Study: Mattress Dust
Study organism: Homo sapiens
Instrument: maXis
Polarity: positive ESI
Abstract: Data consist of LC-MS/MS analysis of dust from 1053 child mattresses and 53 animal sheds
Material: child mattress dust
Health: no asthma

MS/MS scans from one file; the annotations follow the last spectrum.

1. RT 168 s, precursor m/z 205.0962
91.054 [9%] C7H7+
115.055 [24%] C9H7+ (loss of C2H6N2O2)
116.057 [8%]
117.059 [33%]
118.066 [100%] C8H8N+ (loss of C3H5NO2)
130.065 [30%] C9H8N+ indolylmethyl (quinolinium)
131.068 [12%]
132.080 [44%] C9H10N+ (loss of C2H3NO2)
133.083 [12%]
142.065 [38%] C10H8N+ (loss of CH5NO2)
143.072 [76%]
144.079 [79%] C10H10N+ (loss of CH3NO2)
145.083 [6%]
146.059 [97%] C9H8NO+ (loss of C2H5NO)
147.063 [20%]
159.091 [18%] C10H11N2+ tryptophan immonium
170.060 [30%] C11H8NO+ (loss of H2O + NH3)
188.070 [23%] C11H10NO2+ (loss of NH3)
2. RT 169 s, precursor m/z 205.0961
91.056 [16%] C7H7+
115.054 [48%] C9H7+ (loss of C2H6N2O2)
117.058 [34%]
118.066 [100%] C8H8N+ (loss of C3H5NO2)
119.070 [13%]
130.065 [28%] C9H8N+ indolylmethyl (quinolinium)
132.080 [44%] C9H10N+ (loss of C2H3NO2)
142.065 [34%] C10H8N+ (loss of CH5NO2)
143.073 [67%]
144.080 [45%] C10H10N+ (loss of CH3NO2)
145.087 [8%]
146.059 [89%] C9H8NO+ (loss of C2H5NO)
147.064 [12%]
155.057 [8%]
159.092 [21%] C10H11N2+ tryptophan immonium
170.058 [35%] C11H8NO+ (loss of H2O + NH3)
171.060 [7%]
188.068 [23%] C11H10NO2+ (loss of NH3)
3. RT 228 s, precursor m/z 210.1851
108.081 [2%]
119.060 [2%]
122.097 [10%] C8H12N+ (loss of C5H12O)
136.113 [13%] C9H14N+ (loss of C4H10O)
137.119 [21%]
150.127 [32%] C10H16N+ (loss of C3H8O)
151.134 [39%]
152.140 [5%]
164.143 [28%] C11H18N+ (loss of C2H6O)
165.148 [7%]
166.152 [3%]
178.158 [13%] C12H20N+ (loss of CH4O)
179.161 [3%]
183.122 [3%]
192.174 [100%] C13H22N+ (loss of H2O)
193.181 [32%]
194.183 [5%]
210.185 [73%] C13H24NO+ precursor
4. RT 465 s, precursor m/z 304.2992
91.055 [22%] C7H7+
92.060 [4%]
212.236 [100%] C14H30N+ (loss of C7H8)
213.238 [13%]
214.242 [2%]
304.298 [82%] C21H38N+ precursor
5. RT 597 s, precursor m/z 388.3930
91.055 [15%] C7H7+
92.059 [5%]
251.045 [22%]
296.330 [88%] C20H42N+ (loss of C7H8)
297.333 [25%]
388.392 [100%] C27H50N+ precursor

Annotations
1 (205.0962): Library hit: Tryptophan; C11H12N2O2; [M+H]+; C(=O)(O)C(N)Cc1c[nH]c2ccccc12. Compound class: Organoheterocyclic compounds > Indoles and derivatives.
2 (205.0961): [M+H]+, C11H12N2O2, c1(CC(N)C(=O)O)c[nH]c2ccccc12, Tryptophan [level 2]. Belongs to Organoheterocyclic compounds / Indoles and derivatives.
3 (210.1851): Ion formula C13H24NO+; adduct and structure open.
4 (304.2992): Benzododecinium, CCCCCCCCCCCC[N+](C)(C)Cc1ccccc1 or a close isomer (C21H38N, [M]+). Class: Benzene and substituted derivatives.
Chance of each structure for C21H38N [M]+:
  97% Benzododecinium, CCCCCCCCCCCC[N+](C)(C)Cc1ccccc1
  3% other
5 (388.3930): N-Benzyldimethylstearyl ammonium, CCCCCCCCCCCCCCCCCC[N+](C)(C)Cc1ccccc1 or a close isomer (C27H50N, [M]+). Class: Benzene and substituted derivatives.
Chance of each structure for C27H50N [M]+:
  92% N-Benzyldimethylstearyl ammonium, CCCCCCCCCCCCCCCCCC[N+](C)(C)Cc1ccccc1
  8% other
